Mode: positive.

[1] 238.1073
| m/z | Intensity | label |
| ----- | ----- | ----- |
| 124.0751 | 0.016 | C7H10NO+ |
| 160.0679 | 0.027 |  |
| 178.0856 | 0.284 | C10H12NO2+ (C2H4O2 lost) |
| 192.1007 | 0.012 | C11H14NO2+ (CH2O2 lost) |
| 220.0561 | 0.012 |  |
| 220.0956 | 0.059 | C12H14NO3+ (H2O lost) |
| 220.1312 | 0.020 |  |
| 238.1062 | 1.000 | C12H16NO4+ precursor |
What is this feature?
Likely formula C12H15NO4 ([M+H]+, ion C12H16NO4+). Estimated probability 0.91. RT 58 s.

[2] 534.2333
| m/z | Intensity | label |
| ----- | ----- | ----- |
| 84.0437 | 0.227 | C4H6NO+ |
| 101.0702 | 0.482 | C4H9N2O+ |
| 128.0808 | 0.121 | C5H10N3O+ |
| 129.0653 | 0.249 | C5H9N2O2+ |
| 146.0915 | 0.274 | C5H12N3O2+ |
| 150.0576 | 0.144 | C5H12NO2S+ |
| 167.0808 | 0.086 | C8H11N2O2+ |
| 195.0751 | 0.122 | C9H11N2O3+ |
| 211.1182 | 0.320 | C9H15N4O2+ |
| 212.1019 | 0.258 | C9H14N3O3+ |
| 213.0862 | 0.096 | C9H13N2O4+ |
| 215.0836 | 0.080 |  |
| 222.0862 | 0.122 | C10H12N3O3+ |
| 223.0708 | 0.089 |  |
| 239.1128 | 0.989 | C10H15N4O3+ |
| 240.0968 | 1.000 | C10H14N3O4+ |
| 257.1226 | 0.383 |  |
| 260.1050 | 0.680 |  |
| 261.0893 | 0.594 |  |
| 278.1156 | 0.192 |  |
| 351.1291 | 0.267 | C15H19N4O6+ |
| 367.1700 | 0.245 | C15H23N6O5+ |
| 368.1532 | 0.242 | C19H22N5OS+ |
| 372.1205 | 0.147 | C15H22N3O6S+ |
| 385.1795 | 0.089 | C19H25N6OS+ |
| 389.1449 | 0.186 | C18H21N4O6+ |
| 499.1912 | 0.081 |  |
| 516.2238 | 0.205 |  |
Which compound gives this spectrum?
Likely formula C20H35N7O8S ([M+H]+, ion C20H36N7O8S+). Estimated probability 0.99. RT 65 s.
Structure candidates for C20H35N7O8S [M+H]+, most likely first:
  CSCCC(NC(=O)C(CCC(N)=O)NC(=O)C(CCC(N)=O)NC(=O)C(N)CCC(N)=O)C(=O)O (in silico): 0.19
  none of these: 0.81

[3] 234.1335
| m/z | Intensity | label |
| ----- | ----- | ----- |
| 88.0751 | 1.000 | C4H10NO+ |
| 101.0593 | 0.059 | C5H9O2+ |
| 106.0856 | 0.690 | C4H12NO2+ |
| 129.0539 | 0.108 | C6H9O3+ |
| 147.0648 | 0.047 | C6H11O4+ (C4H9NO lost) |
| 173.0802 | 0.543 | C8H13O4+ (C2H7NO lost) |
| 188.0706 | 0.050 |  |
| 198.1117 | 0.155 | C10H16NO3+ (2 H2O lost) |
| 206.0792 | 0.066 |  |
| 206.1170 | 0.050 |  |
| 216.1015 | 0.075 |  |
| 216.1220 | 0.897 | C10H18NO4+ (H2O lost) |
| 234.1306 | 0.573 | C10H20NO5+ precursor |
Annotation?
Likely formula C10H19NO5 ([M+H]+, ion C10H20NO5+). Estimated probability 0.98. RT 91 s.
Structure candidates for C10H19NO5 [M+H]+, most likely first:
  O=C(O)CCCCC(=O)OCCNCCO (in silico): 0.08
  6-[bis(2-hydroxyethyl)amino]-6-oxohexanoic acid, O=C(O)CCCCC(=O)N(CCO)CCO (in silico): 0.04
  none of these: 0.88

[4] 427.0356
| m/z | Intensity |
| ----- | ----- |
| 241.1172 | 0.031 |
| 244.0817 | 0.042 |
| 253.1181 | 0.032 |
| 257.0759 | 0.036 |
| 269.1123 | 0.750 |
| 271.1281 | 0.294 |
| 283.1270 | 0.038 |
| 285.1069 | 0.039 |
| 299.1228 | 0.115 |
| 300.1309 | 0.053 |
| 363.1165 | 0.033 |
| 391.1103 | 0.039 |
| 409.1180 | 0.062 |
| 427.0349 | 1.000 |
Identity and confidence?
No annotation. RT 102 s.

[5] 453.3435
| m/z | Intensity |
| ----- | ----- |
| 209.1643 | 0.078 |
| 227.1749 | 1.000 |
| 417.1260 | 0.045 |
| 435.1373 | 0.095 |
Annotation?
Not annotated. RT 133 s.

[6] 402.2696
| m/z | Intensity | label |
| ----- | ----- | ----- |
| 87.0439 | 0.089 | C4H7O2+ |
| 89.0593 | 0.636 | C4H9O2+ |
| 101.0594 | 0.332 | C5H9O2+ |
| 107.0701 | 0.088 | C4H11O3+ |
| 130.0057 | 0.050 |  |
| 133.0855 | 1.000 | C6H13O3+ |
| 145.0854 | 0.329 | C7H13O3+ |
| 151.0962 | 0.175 | C6H15O4+ |
| 162.0756 | 0.050 | C6H12NO4+ |
| 163.0968 | 0.112 |  |
| 177.1120 | 0.203 | C8H17O4+ |
| 189.1119 | 0.089 | C9H17O4+ |
| 195.1226 | 0.260 | C8H19O5+ |
| 202.1069 | 0.240 | C9H16NO4+ |
| 207.1226 | 0.110 | C9H19O5+ |
| 251.1485 | 0.097 |  |
| 313.1837 | 0.071 | C13H29O8+ (C4H11NO lost) |
| 319.1174 | 0.048 |  |
| 333.0962 | 0.050 |  |
| 357.2110 | 0.365 | C15H33O9+ (C2H7N lost) |
| 358.1345 | 0.050 |  |
| 358.1707 | 0.056 |  |
| 358.2144 | 0.056 |  |
| 366.1504 | 0.046 |  |
| 384.1104 | 0.055 |  |
| 384.1503 | 0.218 |  |
| 385.1009 | 0.047 |  |
| 385.1378 | 0.115 |  |
What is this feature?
Composition C17H40NO9+; not identified further. Estimated probability 0.90. RT 164 s.

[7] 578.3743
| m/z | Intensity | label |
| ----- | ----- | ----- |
| 87.0436 | 0.091 | C4H7O2+ |
| 89.0592 | 0.650 | C4H9O2+ |
| 101.0592 | 0.104 |  |
| 107.0698 | 0.055 |  |
| 133.0854 | 1.000 | C6H13O3+ |
| 134.0887 | 0.080 |  |
| 145.0854 | 0.146 | C7H13O3+ |
| 177.1115 | 0.261 | C8H17O4+ |
| 195.1221 | 0.051 |  |
What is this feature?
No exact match. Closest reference: undecaethylene glycol, OCCOCCOCCOCCOCCOCCOCCOCCOCCOCCOCCO ([M+NH4]+ 520.3328), shifted by +58.0419 (+C3H6O). Formula C25H52O13, [M+NH4]+. The formula is firmer than the structure. RT 217 s.

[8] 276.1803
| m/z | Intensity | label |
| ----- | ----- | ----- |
| 88.0752 | 0.677 | C4H10NO+ |
| 106.0858 | 1.000 | C4H12NO2+ |
| 189.1110 | 0.047 | C9H17O4+ (C4H9NO lost) |
| 203.1190 | 0.045 |  |
| 215.1060 | 0.047 |  |
| 215.1270 | 0.545 | C11H19O4+ (C2H7NO lost) |
| 230.0801 | 0.066 |  |
| 230.1159 | 0.064 |  |
| 240.1588 | 0.178 | C13H22NO3+ (2 H2O lost) |
| 248.1271 | 0.070 |  |
| 258.0745 | 0.103 |  |
| 258.1115 | 0.108 |  |
| 258.1692 | 0.666 | C13H24NO4+ (H2O lost) |
Annotation?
Likely formula C13H25NO5 ([M+H]+, ion C13H26NO5+). Estimated probability 0.97. RT 219 s.
Structure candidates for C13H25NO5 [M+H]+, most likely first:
  O=C(O)CCCCCCCC(=O)OCCNCCO (in silico): 0.19
  O=C(O)CCCCCCCC(=O)N(CCO)CCO (in silico): 0.05
  none of these: 0.76

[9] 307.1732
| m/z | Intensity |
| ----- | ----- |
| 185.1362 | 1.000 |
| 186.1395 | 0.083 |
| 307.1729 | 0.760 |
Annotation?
Unassigned. RT 254 s.

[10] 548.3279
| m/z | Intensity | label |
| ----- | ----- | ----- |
| 62.8888 | 0.044 |  |
| 81.9918 | 0.049 |  |
| 85.0802 | 0.059 |  |
| 87.0436 | 0.735 | C4H7O2+ |
| 89.0592 | 0.502 | C4H9O2+ |
| 103.0754 | 0.074 | C5H11O2+ |
| 113.0587 | 0.208 | C6H9O2+ |
| 114.0909 | 0.287 |  |
| 117.0541 | 1.000 | C5H9O3+ |
| 131.0704 | 0.150 | C6H11O3+ |
| 133.0853 | 0.459 | C6H13O3+ |
| 136.9862 | 0.049 |  |
| 161.0807 | 0.111 | C7H13O4+ |
| 164.9250 | 0.049 |  |
| 177.1113 | 0.095 | C8H17O4+ |
| 206.0730 | 0.048 |  |
| 209.1637 | 0.282 |  |
| 210.1472 | 0.050 | C12H20NO2+ |
| 226.1916 | 0.141 |  |
| 246.0432 | 0.053 |  |
| 270.1481 | 0.049 | C17H20NO2+ |
| 321.2640 | 0.119 | C20H35NO2+• |
| 322.2478 | 0.447 | C20H34O3+• |
| 339.2752 | 0.183 |  |
| 422.7913 | 0.053 |  |
| 435.3318 | 0.608 |  |
| 452.3530 | 0.056 |  |
| 484.3095 | 0.055 | C22H46NO10+ (CH2O2 + H2O lost) |
Annotation?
Composition C23H50NO13+; not identified further. Estimated probability 0.93. RT 269 s.

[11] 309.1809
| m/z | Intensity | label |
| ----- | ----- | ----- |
| 59.0489 | 0.064 | C3H7O+ |
| 83.0850 | 0.088 | C6H11+ |
| 117.0543 | 0.155 | C5H9O3+ |
| 121.0643 | 0.097 | C8H9O+ |
| 126.0910 | 0.881 | C7H12NO+ |
| 166.0860 | 0.313 | C9H12NO2+ |
| 199.1118 | 0.055 | C14H15O+ |
| 201.1267 | 0.061 | C14H17O+ |
| 203.1060 | 0.119 | C13H15O2+ |
| 215.0810 | 0.078 |  |
| 217.1221 | 0.124 | C14H17O2+ (C2H8N2O2 lost) |
| 219.1372 | 0.096 | C14H19O2+ (C2H6N2O2 lost) |
| 221.1166 | 0.083 | C13H17O3+ (C3H8N2O lost) |
| 227.1073 | 0.068 |  |
| 231.1006 | 0.095 | C14H15O3+ (C2H10N2O lost) |
| 231.1371 | 0.058 | C15H19O2+ (CH6N2O2 lost) |
| 245.1164 | 0.235 | C15H17O3+ (CH8N2O lost) |
| 245.1517 | 0.063 |  |
| 249.1095 | 0.152 |  |
| 251.0894 | 0.103 |  |
| 263.1246 | 0.163 |  |
| 273.1104 | 0.159 |  |
| 273.1488 | 0.074 |  |
| 281.1153 | 0.076 |  |
| 281.1541 | 0.083 |  |
| 291.1219 | 0.207 |  |
| 291.1700 | 1.000 | C16H23N2O3+ (H2O lost) |
| 309.1818 | 0.228 | C16H25N2O4+ precursor |
What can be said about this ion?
Composition C16H25N2O4+; not identified further. Estimated probability 0.96. RT 274 s.

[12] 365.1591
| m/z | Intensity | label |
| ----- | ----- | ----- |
| 161.0966 | 0.044 |  |
| 213.1478 | 0.089 | C12H21O3+ |
| 214.1512 | 0.099 |  |
| 241.1216 | 0.060 | C16H17O2+ |
| 245.1159 | 0.056 | C15H17O3+ |
| 255.1384 | 0.063 |  |
| 257.1526 | 0.042 | C17H21O2+ |
| 259.1310 | 0.088 | C16H19O3+ |
| 269.1163 | 0.045 | C17H17O3+ (C2H8O4 lost) |
| 273.1098 | 0.059 |  |
| 273.1475 | 0.080 | C17H21O3+ (C2H4O4 lost) |
| 283.1333 | 0.087 |  |
| 283.1674 | 0.045 |  |
| 285.1474 | 0.051 | C18H21O3+ (CH4O4 lost) |
| 287.1267 | 0.094 | C17H19O4+ (C2H6O3 lost) |
| 301.1418 | 0.196 | C18H21O4+ (CH2O2 + H2O lost) |
| 303.1587 | 0.059 | C18H23O4+ (CH2O3 lost) |
| 305.1386 | 0.084 |  |
| 311.1266 | 0.045 | C19H19O4+ (3 H2O lost) |
| 319.1537 | 0.190 | C18H23O5+ (CH2O2 lost) |
| 329.1373 | 0.136 | C19H21O5+ (2 H2O lost) |
| 329.1736 | 0.076 |  |
| 333.1340 | 0.042 |  |
| 347.1109 | 0.065 |  |
| 347.1482 | 0.226 | C19H23O6+ (H2O lost) |
| 347.1875 | 0.067 |  |
| 347.2335 | 0.053 |  |
| 365.1566 | 1.000 | C19H25O7+ precursor |
What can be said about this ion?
Likely formula C19H24O7 ([M+H]+, ion C19H25O7+). Estimated probability 0.95. RT 286 s.

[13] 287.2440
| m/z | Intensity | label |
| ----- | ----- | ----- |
| 128.0814 | 1.000 | C5H10N3O+ |
| 128.1428 | 0.086 | C8H18N+ |
| 160.1691 | 0.355 | C9H22NO+ |
| 196.1691 | 0.105 | C12H22NO+ (C2H9N3O lost) |
| 228.1952 | 0.133 | C13H26NO2+ (CH5N3 lost) |
| 238.1908 | 0.147 | C13H24N3O+ (CH7NO lost) |
| 269.1523 | 0.044 |  |
| 287.2426 | 0.453 | C14H31N4O2+ precursor |
What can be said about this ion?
Likely formula C14H30N4O2 ([M+H]+, ion C14H31N4O2+). Estimated probability 0.94. RT 310 s.

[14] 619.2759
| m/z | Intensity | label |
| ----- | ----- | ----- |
| 311.1744 | 0.035 | C19H23N2O2+ |
| 434.2039 | 0.054 |  |
| 435.2121 | 0.047 | C22H31N2O7+ |
| 436.2220 | 0.417 | C25H30N3O4+ |
| 480.2117 | 0.770 | C26H30N3O6+ |
| 557.2754 | 0.082 | C32H37N4O5+ (CH2O3 lost) |
| 575.2869 | 0.074 |  |
| 601.2637 | 0.318 | C33H37N4O7+ (H2O lost) |
| 619.2741 | 1.000 | C33H39N4O8+ precursor |
What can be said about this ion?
Likely formula C33H38N4O8 ([M+H]+, ion C33H39N4O8+). Estimated probability 0.92. RT 331 s.

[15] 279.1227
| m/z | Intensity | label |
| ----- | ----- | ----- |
| 97.0643 | 0.093 | C6H9O+ |
| 141.0542 | 0.317 | C7H9O3+ |
| 149.0593 | 0.100 | C9H9O2+ |
| 159.1167 | 0.049 | C12H15+ |
| 165.0543 | 0.109 | C9H9O3+ |
| 167.0701 | 0.062 | C9H11O3+ |
| 173.0957 | 0.053 | C12H13O+ |
| 177.0543 | 0.056 | C10H9O3+ |
| 187.1115 | 0.091 | C13H15O+ (C2H4O4 lost) |
| 191.1061 | 0.143 | C12H15O2+ (C3H4O3 lost) |
| 193.0493 | 0.192 | C10H9O4+ (C5H10O lost) |
| 201.0902 | 0.056 | C13H13O2+ (C2H6O3 lost) |
| 205.0863 | 0.058 |  |
| 205.1216 | 0.115 | C13H17O2+ (C2H2O3 lost) |
| 215.1062 | 0.523 | C14H15O2+ (CH2O2 + H2O lost) |
| 215.1426 | 0.051 |  |
| 219.1006 | 0.118 | C13H15O3+ (C2H4O2 lost) |
| 219.1366 | 0.083 |  |
| 221.1156 | 0.052 | C13H17O3+ (C2H2O2 lost) |
| 225.0905 | 0.049 | C15H13O2+ (3 H2O lost) |
| 233.1165 | 0.731 | C14H17O3+ (CH2O2 lost) |
| 233.1527 | 0.092 |  |
| 243.1011 | 0.441 | C15H15O3+ (2 H2O lost) |
| 243.1357 | 0.076 |  |
| 251.1438 | 0.052 |  |
| 261.0748 | 0.087 |  |
| 261.1114 | 1.000 | C15H17O4+ (H2O lost) |
| 261.1460 | 0.150 |  |
What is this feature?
Composition C15H19O5+; not identified further. Estimated probability 1.00. RT 334 s.

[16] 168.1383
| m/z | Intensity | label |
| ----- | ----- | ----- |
| 86.0595 | 0.067 | C4H8NO+ (C6H10 lost) |
| 153.0688 | 0.009 |  |
| 168.1376 | 1.000 | C10H18NO+ precursor |
Which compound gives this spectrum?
Composition C10H18NO+; not identified further. Estimated probability 1.00. RT 340 s.

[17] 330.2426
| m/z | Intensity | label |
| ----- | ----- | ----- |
| 79.0536 | 0.005 | C6H7+ |
| 81.0694 | 0.008 | C6H9+ |
| 93.0694 | 0.012 | C7H9+ |
| 95.0852 | 0.009 | C7H11+ |
| 98.0593 | 0.009 | C5H8NO+ |
| 105.0695 | 0.008 | C8H9+ |
| 107.0851 | 0.020 | C8H11+ |
| 112.0753 | 0.012 | C6H10NO+ |
| 116.0701 | 0.011 | C5H10NO2+ |
| 119.0850 | 0.007 | C9H11+ |
| 121.1008 | 0.015 | C9H13+ |
| 128.0701 | 0.006 | C6H10NO2+ |
| 130.0859 | 0.043 | C6H12NO2+ |
| 131.0849 | 0.006 | C10H11+ |
| 133.1007 | 0.008 | C10H13+ |
| 145.1007 | 0.008 | C11H13+ |
| 147.1167 | 0.008 | C11H15+ |
| 159.1166 | 0.007 | C12H15+ |
| 178.0701 | 0.006 |  |
| 224.1635 | 0.009 | C13H22NO2+ |
| 250.1796 | 0.012 | C15H24NO2+ (C6H8 lost) |
| 312.1240 | 0.008 |  |
| 312.1620 | 0.006 |  |
| 312.2289 | 0.006 |  |
| 330.2415 | 1.000 | C21H32NO2+ precursor |
What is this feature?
Ion formula probably C21H32NO2+. Estimated probability 0.59. RT 342 s.

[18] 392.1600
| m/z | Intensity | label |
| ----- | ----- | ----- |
| 118.0645 | 0.094 | C8H8N+ |
| 130.0645 | 0.301 | C9H8N+ |
| 144.0440 | 0.083 | C9H6NO+ |
| 158.0593 | 0.288 | C10H8NO+ |
| 160.0750 | 1.000 | C10H10NO+ |
| 174.0536 | 0.067 | C10H8NO2+ |
| 189.1015 | 0.714 | C11H13N2O+ |
| 199.0856 | 0.132 | C12H11N2O+ |
| 200.0693 | 0.065 | C12H10NO2+ |
| 201.1015 | 0.407 | C12H13N2O+ |
| 202.0853 | 0.251 | C12H12NO2+ |
| 217.0966 | 0.289 | C12H13N2O2+ |
| 227.0802 | 0.281 | C13H11N2O2+ |
| 229.0962 | 0.248 | C13H13N2O2+ |
| 245.0912 | 0.469 | C13H13N2O3+ |
| 247.1081 | 0.088 |  |
| 257.0913 | 0.302 | C14H13N2O3+ |
| 275.1161 | 0.071 | C18H15N2O+ |
| 301.1328 | 0.133 | C20H17N2O+ (C2H5NO3 lost) |
| 315.1125 | 0.083 | C20H15N2O2+ (C2H7NO2 lost) |
| 319.1409 | 0.073 |  |
| 328.1431 | 0.061 | C21H18N3O+ (CH2O2 + H2O lost) |
| 344.1381 | 0.089 | C21H18N3O2+ (CH4O2 lost) |
| 346.1526 | 0.435 | C21H20N3O2+ (CH2O2 lost) |
| 356.1419 | 0.065 |  |
| 356.1833 | 0.060 |  |
| 374.1532 | 0.163 |  |
| 374.1934 | 0.143 |  |
Annotation?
Likely formula C22H21N3O4 ([M+H]+, ion C22H22N3O4+). Estimated probability 0.95. RT 351 s.
Structure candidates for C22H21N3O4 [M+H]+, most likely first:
  N#CCCOc1ccc(C2OC(c3c[nH]c4ccccc34)C(=O)NC2CO)cc1: 0.23
  N#CCCOc1ccc(C(O)C2COC(c3c[nH]c4ccccc34)C(=O)N2)cc1: 0.13
  none of these: 0.64

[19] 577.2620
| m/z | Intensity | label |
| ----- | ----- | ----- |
| 81.0273 | 0.011 |  |
| 107.0850 | 0.016 | C8H11+ |
| 121.1001 | 0.011 | C9H13+ |
| 122.9311 | 0.011 |  |
| 151.0745 | 0.017 | C9H11O2+ |
| 191.0679 | 0.016 | C9H12NaO3+ |
| 195.0621 | 0.026 | C8H12NaO4+ |
| 213.1274 | 0.012 | C15H17O+ |
| 243.0831 | 0.024 | C9H16NaO6+ |
| 255.2097 | 0.021 | C19H27+ |
| 263.1240 | 0.039 | C13H20NaO4+ |
| 277.1039 | 0.145 | C13H18NaO5+ |
| 323.1448 | 0.029 | C15H24NaO6+ |
| 327.1552 | 0.020 | C18H24NaO4+ |
| 342.2387 | 0.011 |  |
| 345.1658 | 0.142 | C18H26NaO5+ |
| 349.3359 | 0.012 |  |
| 405.1866 | 0.045 | C20H30NaO7+ |
| 409.1456 | 0.174 | C18H26NaO9+ |
| 449.1746 | 0.017 |  |
| 452.1970 | 0.038 |  |
| 471.8987 | 0.012 |  |
| 473.2480 | 0.097 | C25H38NaO7+ |
| 517.2390 | 0.177 | C26H38NaO9+ (C2H4O2 lost) |
| 533.2695 | 0.074 | C27H42NaO9+ (CO2 lost) |
| 533.3878 | 0.017 |  |
| 559.2636 | 0.017 |  |
| 577.2625 | 1.000 | C28H42NaO11+ precursor |
Best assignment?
Likely formula C28H42O11 ([M+Na]+, ion C28H42NaO11+). Estimated probability 0.93. RT 354 s.

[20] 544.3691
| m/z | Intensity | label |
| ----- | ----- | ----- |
| 89.0593 | 0.349 | C4H9O2+ |
| 93.0696 | 0.041 | C7H9+ |
| 117.0543 | 0.060 | C5H9O3+ |
| 121.1008 | 0.119 | C9H13+ |
| 131.0699 | 0.161 | C6H11O3+ |
| 133.0856 | 0.327 | C6H13O3+ |
| 139.1114 | 0.438 | C9H15O+ |
| 157.1224 | 0.081 | C9H17O2+ |
| 177.1116 | 0.089 | C8H17O4+ |
| 183.1375 | 1.000 | C11H19O2+ |
| 201.1482 | 0.174 | C11H21O3+ |
| 245.1738 | 0.190 | C13H25O4+ |
| 254.1388 | 0.041 |  |
| 289.2004 | 0.081 | C15H29O5+ |
Which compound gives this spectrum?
Likely formula C25H50O11 ([M+NH4]+, ion C25H54NO11+). Estimated probability 0.97. RT 377 s.

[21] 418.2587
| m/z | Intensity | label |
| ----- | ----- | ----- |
| 74.0596 | 0.149 | C3H8NO+ |
| 135.0800 | 0.521 | C9H11O+ |
| 161.0956 | 0.084 | C11H13O+ |
| 173.0956 | 0.135 | C12H13O+ |
| 191.1058 | 0.045 | C12H15O2+ |
| 208.1325 | 0.137 | C12H18NO2+ |
| 209.1167 | 0.483 | C12H17O3+ |
| 251.1636 | 0.334 | C15H23O3+ |
| 376.2107 | 1.000 | C21H30NO5+ (C3H6 lost) |
| 418.2582 | 0.590 | C24H36NO5+ precursor |
What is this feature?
Likely formula C24H35NO5 ([M+H]+, ion C24H36NO5+). Estimated probability 0.98. RT 380 s.
Structure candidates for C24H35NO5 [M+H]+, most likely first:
  CC(C)OCC(O)COc1ccc(C(C)(C)c2ccc(OCC(O)CN)cc2)cc1 (in silico): 0.14
  none of these: 0.86

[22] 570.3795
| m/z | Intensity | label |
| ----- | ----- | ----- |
| 107.0855 | 0.016 | C8H11+ |
| 110.0962 | 0.015 | C7H12N+ |
| 111.0798 | 0.021 | C7H11O+ |
| 119.0849 | 0.018 | C9H11+ |
| 127.0390 | 0.013 | C6H7O3+ |
| 128.1067 | 0.026 | C7H14NO+ |
| 131.0858 | 0.014 | C10H11+ |
| 159.1163 | 0.035 | C12H15+ |
| 171.1165 | 0.018 | C13H15+ |
| 173.1313 | 0.026 | C13H17+ |
| 219.1379 | 0.023 | C14H19O2+ |
| 452.3148 | 0.054 | C29H42NO3+ |
| 470.3247 | 0.321 | C29H44NO4+ |
| 471.3276 | 0.019 |  |
| 508.3726 | 0.024 |  |
| 534.3698 | 0.030 |  |
| 552.3681 | 0.153 |  |
| 553.3693 | 0.013 |  |
| 570.3774 | 1.000 | C34H52NO6+ precursor |
Identity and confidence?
Composition C34H52NO6+; not identified further. Estimated probability 0.93. RT 387 s.

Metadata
Source given for the study: environmental samples
MS platform: LTQ Orbitrap Elite
Extract: PPL solid-phase extraction
Setting: surf zone
Method: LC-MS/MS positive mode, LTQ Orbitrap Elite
Site: Border Field
Material: seawater or river water
Latitude and longitude as deposited: 32.54 N, 117.13 W
Dataset: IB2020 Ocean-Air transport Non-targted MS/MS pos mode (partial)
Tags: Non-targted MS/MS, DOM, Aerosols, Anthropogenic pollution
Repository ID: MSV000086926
